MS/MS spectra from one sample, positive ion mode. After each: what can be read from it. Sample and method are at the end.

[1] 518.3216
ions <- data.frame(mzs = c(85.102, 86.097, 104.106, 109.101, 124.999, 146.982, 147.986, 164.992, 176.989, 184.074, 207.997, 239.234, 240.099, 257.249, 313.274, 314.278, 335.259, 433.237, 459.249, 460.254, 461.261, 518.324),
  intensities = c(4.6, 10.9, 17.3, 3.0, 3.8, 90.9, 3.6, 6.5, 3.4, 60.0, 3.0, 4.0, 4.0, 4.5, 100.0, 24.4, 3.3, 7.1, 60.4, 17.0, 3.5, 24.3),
  annotation = c("C6H13+", "C5H12N+", "C5H14NO+", "C8H13+", NA, "C2H5NaO4P+", NA, NA, NA, NA, NA, NA, NA, NA, "C19H37O3+", NA, NA, NA, "C21H41NaO7P+ (loss of C3H9N)", NA, NA, "C24H50NNaO7P+ precursor"))
-> C24H50NO7P, [M+Na]+: LPC 16:0 or an isomer (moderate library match). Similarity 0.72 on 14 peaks. tR 6.3 min.

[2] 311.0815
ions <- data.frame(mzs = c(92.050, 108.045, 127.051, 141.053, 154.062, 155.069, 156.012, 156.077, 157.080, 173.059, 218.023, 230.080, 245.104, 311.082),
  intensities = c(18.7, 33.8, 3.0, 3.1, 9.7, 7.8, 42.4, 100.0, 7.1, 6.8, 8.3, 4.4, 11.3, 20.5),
  annotation = c("C6H6N+", "C6H6NO+", NA, NA, "C6H8N3O2+ (loss of C6H7NO2S)", NA, "C6H6NO2S+ (loss of C6H9N3O2)", "C6H10N3O2+ (loss of C6H5NO2S)", NA, NA, "C6H8N3O4S+ (loss of C6H7N)", NA, "C12H13N4O2+ (loss of H2O2S)", "C12H15N4O4S+ precursor"))
-> Ion formula C12H15N4O4S+; adduct and structure open. Class: Benzene and substituted derivatives. tR 3.8 min.

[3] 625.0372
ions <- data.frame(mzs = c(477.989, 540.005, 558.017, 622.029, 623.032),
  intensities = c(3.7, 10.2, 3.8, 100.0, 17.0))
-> No annotation. tR 2.1 min.

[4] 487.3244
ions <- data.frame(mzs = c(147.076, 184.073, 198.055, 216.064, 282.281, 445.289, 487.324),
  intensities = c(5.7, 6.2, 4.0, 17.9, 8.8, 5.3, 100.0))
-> Not annotated. tR 5.9 min.

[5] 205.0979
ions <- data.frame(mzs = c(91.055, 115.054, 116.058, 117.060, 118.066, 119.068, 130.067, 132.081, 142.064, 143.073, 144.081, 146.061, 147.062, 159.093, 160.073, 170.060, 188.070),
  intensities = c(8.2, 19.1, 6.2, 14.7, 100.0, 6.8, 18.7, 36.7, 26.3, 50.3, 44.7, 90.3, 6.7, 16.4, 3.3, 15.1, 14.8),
  annotation = c("C7H7+ (loss of C4H6N2O2)", "C9H7+ (loss of C2H6N2O2)", NA, NA, "C8H8N+ (piece *c1c[nH]c2ccccc12)", NA, NA, "C9H10N+ (piece *Cc1c[nH]c2ccccc12)", NA, "C10H9N+•", "C10H10N+ (loss of CH3NO2)", "C9H8NO+ (loss of C2H5NO)", NA, "C10H11N2+ tryptophan immonium", NA, "C11H8NO+ (loss of H2O + NH3)", "C11H10NO2+ (loss of NH3)"))
-> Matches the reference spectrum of Tryptophan. Formula C11H12N2O2, ion [M+H]+, structure NC(Cc1c[nH]c2ccccc12)C(=O)O. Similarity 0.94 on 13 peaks. tR 0.9 min.

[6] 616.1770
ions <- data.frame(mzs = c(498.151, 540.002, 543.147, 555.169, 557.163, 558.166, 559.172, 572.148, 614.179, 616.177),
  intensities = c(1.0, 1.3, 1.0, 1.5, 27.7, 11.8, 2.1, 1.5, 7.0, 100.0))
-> Unassigned. tR 6.2 min.

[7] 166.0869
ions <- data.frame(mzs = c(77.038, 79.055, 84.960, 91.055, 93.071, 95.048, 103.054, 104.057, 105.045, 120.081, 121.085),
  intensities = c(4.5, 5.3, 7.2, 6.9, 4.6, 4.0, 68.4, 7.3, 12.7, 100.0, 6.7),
  annotation = c(NA, NA, NA, "C7H7+ benzyl/tropylium", "C7H9+ (piece *Cc1ccccc1)", NA, "C8H7+ (loss of CH5NO2)", NA, NA, "C8H10N+ phenylalanine immonium", NA))
-> Phenylalanine, C9H11NO2, [M+H]+, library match (level 2). SMILES NC(Cc1ccccc1)C(=O)O. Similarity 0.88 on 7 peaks. tR 0.4 min.

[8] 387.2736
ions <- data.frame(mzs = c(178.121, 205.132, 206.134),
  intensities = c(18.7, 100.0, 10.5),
  annotation = c("C9H17NNaO+", "C10H18N2NaO+ (loss of C10H18N2O)", NA))
-> Ion formula C20H36N4NaO2+; adduct and structure open. tR 3.6 min.

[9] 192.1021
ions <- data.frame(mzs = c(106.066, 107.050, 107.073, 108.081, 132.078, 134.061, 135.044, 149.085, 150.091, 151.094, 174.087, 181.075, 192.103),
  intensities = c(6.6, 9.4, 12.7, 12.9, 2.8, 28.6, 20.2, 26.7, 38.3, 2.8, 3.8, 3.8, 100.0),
  annotation = c(NA, "C7H7O+ (loss of C4H7NO)", "C7H9N+•", "C7H10N+ (loss of C4H4O2)", NA, "C8H8NO+ (loss of C3H6O)", "C8H7O2+ (loss of C3H7N)", "C9H11NO+•", "C9H12NO+ (loss of C2H2O)", NA, NA, NA, "C11H14NO2+ precursor"))
-> Ion formula C11H14NO2+; adduct and structure open. Class: Pyridines and derivatives. tR 2.4 min.

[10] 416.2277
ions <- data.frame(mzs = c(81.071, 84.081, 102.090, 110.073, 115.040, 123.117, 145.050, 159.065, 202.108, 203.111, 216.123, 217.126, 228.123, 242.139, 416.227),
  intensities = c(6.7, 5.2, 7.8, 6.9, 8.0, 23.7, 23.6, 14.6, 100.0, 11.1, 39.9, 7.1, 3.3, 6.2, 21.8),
  annotation = c("C6H9+", "C5H10N+", NA, NA, "C5H7O3+", "C9H15+", "C6H9O4+", "C7H11O4+", "C9H16NO4+", NA, "C10H18NO4+", NA, NA, "C12H20NO4+ (loss of C8H14O4)", "C20H34NO8+ precursor"))
-> Likely formula C20H33NO8 ([M+H]+, ion C20H34NO8+). tR 2.9 min.

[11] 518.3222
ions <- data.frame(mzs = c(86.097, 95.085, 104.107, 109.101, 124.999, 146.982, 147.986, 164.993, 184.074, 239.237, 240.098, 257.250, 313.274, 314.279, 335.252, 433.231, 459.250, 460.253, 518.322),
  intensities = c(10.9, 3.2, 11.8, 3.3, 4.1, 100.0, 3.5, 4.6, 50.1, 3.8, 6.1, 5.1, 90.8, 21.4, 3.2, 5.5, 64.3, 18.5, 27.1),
  annotation = c("C5H12N+", "C7H11+", "C5H14NO+", "C8H13+", NA, "C2H5NaO4P+", NA, NA, NA, NA, NA, NA, "C19H37O3+", NA, NA, NA, "C21H41NaO7P+ (loss of C3H9N)", NA, "C24H50NNaO7P+ precursor"))
-> [M+Na]+ of C24H50NO7P. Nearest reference: LPC 16:0; the fit is partial. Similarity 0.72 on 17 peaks. tR 6.3 min.

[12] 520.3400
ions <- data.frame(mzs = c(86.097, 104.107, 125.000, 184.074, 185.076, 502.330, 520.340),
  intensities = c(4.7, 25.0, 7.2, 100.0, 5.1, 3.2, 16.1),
  annotation = c("C5H12N+", "C5H14NO+", "C2H6O4P+", "C5H15NO4P+", NA, NA, "C26H51NO7P+ precursor"))
-> Level 3: LPC 18:2 | C26H50NO7P | [M+H]+. tR 6.3 min.

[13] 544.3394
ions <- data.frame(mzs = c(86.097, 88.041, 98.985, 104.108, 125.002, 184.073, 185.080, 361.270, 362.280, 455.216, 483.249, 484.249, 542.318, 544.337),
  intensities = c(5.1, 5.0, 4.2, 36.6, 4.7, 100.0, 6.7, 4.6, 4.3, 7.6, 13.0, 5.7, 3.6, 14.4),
  annotation = c("C5H12N+", NA, "H4O4P+", "C5H14NO+", NA, "C5H15NO4P+", NA, NA, NA, NA, NA, NA, NA, "C28H51NO7P+ precursor"))
-> Level 3: LPC 20:4 | C28H50NO7P | [M+H]+. tR 6.3 min.

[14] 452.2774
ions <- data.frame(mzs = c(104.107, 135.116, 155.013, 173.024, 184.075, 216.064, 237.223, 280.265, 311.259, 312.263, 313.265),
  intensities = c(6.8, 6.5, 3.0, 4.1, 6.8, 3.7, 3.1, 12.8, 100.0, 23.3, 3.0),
  annotation = c("C5H14NO+", NA, NA, NA, "C5H15NO4P+", NA, NA, "C18H34NO+ (loss of C3H9O6P)", "C19H35O3+ (loss of C2H8NO4P)", NA, NA))
-> Ion formula C21H43NO7P+; adduct and structure open. tR 6.0 min.

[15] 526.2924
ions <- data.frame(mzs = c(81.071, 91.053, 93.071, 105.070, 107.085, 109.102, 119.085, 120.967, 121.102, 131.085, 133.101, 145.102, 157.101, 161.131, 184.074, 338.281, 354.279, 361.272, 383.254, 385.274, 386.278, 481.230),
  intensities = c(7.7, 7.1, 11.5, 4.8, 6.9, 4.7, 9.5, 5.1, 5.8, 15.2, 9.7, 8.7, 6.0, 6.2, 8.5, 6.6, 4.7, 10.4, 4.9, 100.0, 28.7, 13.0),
  annotation = c("C6H9+", NA, "C7H9+", "C8H9+", NA, "C8H13+", "C9H11+", NA, "C9H13+", "C10H11+", "C10H13+", "C11H13+", "C12H13+", NA, "C5H15NO4P+", NA, "C24H36NO+ (loss of C3H9O6P)", NA, NA, "C25H37O3+ (loss of C2H8NO4P)", NA, NA))
-> Ion formula C27H45NO7P+; adduct and structure open. tR 6.1 min.

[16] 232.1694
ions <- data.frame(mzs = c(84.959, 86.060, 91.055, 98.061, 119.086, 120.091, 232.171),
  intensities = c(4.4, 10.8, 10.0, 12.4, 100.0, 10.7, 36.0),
  annotation = c(NA, "C4H8NO+ (loss of C11H14)", "C7H7+ (loss of C8H15NO)", "C5H8NO+ (loss of C10H14)", "C9H11+ (loss of C6H11NO)", NA, "C15H22NO+ precursor"))
-> Likely formula C15H21NO ([M+H]+, ion C15H22NO+). tR 5.3 min.

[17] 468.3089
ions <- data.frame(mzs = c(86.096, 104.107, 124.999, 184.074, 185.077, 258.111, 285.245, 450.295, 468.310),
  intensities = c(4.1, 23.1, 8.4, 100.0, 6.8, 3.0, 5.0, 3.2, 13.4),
  annotation = c("C5H12N+", "C5H14NO+", "C2H6O4P+", "C5H15NO4P+", NA, NA, NA, NA, "C22H47NO7P+ precursor"))
-> lysophosphatidylcholine; LPC 14:0; C22H46NO7P; [M+H]+. tR 5.8 min.

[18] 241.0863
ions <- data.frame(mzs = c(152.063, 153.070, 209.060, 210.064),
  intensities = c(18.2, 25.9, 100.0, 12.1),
  annotation = c("C12H8+•", "C12H9+ (loss of C3H4O3)", "C14H9O2+ (loss of CH4O)", NA))
-> Neutral formula C15H12O3 ([M+H]+); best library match Methyl 2-benzoylbenzoate, SMILES COC(=O)c1ccccc1C(=O)c1ccccc1. tR 5.3 min.

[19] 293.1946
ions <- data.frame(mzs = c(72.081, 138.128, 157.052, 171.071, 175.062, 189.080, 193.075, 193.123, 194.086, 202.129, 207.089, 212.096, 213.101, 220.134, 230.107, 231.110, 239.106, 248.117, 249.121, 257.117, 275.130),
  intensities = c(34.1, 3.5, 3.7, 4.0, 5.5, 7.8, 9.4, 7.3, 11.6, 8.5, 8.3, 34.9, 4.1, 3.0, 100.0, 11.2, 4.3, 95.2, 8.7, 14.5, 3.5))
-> Unassigned. tR 3.7 min.

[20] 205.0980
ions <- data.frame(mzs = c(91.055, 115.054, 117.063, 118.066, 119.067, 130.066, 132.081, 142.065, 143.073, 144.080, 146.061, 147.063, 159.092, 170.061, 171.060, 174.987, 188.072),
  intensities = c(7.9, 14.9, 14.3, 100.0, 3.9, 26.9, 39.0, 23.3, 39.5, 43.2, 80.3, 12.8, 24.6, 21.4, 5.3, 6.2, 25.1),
  annotation = c("C7H7+ (loss of C4H6N2O2)", "C9H7+ (loss of C2H6N2O2)", NA, "C8H8N+ (piece *c1c[nH]c2ccccc12)", NA, "C9H8N+ indolylmethyl (quinolinium)", "C9H10N+ (piece *Cc1c[nH]c2ccccc12)", "C10H8N+ (loss of CH5NO2)", "C10H9N+•", NA, "C9H8NO+ (loss of C2H5NO)", NA, "C10H11N2+ tryptophan immonium", "C11H8NO+ (loss of H2O + NH3)", NA, NA, "C11H10NO2+ (loss of NH3)"))
-> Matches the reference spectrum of Tryptophan. Formula C11H12N2O2, ion [M+H]+, structure NC(Cc1c[nH]c2ccccc12)C(=O)O. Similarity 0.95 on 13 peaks. tR 0.8 min.

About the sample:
Source: Mus musculus
Instrument: impact
Study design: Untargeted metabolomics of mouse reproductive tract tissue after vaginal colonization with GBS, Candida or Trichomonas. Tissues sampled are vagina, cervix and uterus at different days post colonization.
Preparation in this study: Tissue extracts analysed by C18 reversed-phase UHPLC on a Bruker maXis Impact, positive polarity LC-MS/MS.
Sample: treatment: Candida colonization; material: vagina; method: C18 RP-UHPLC positive maXis Impact
Keywords: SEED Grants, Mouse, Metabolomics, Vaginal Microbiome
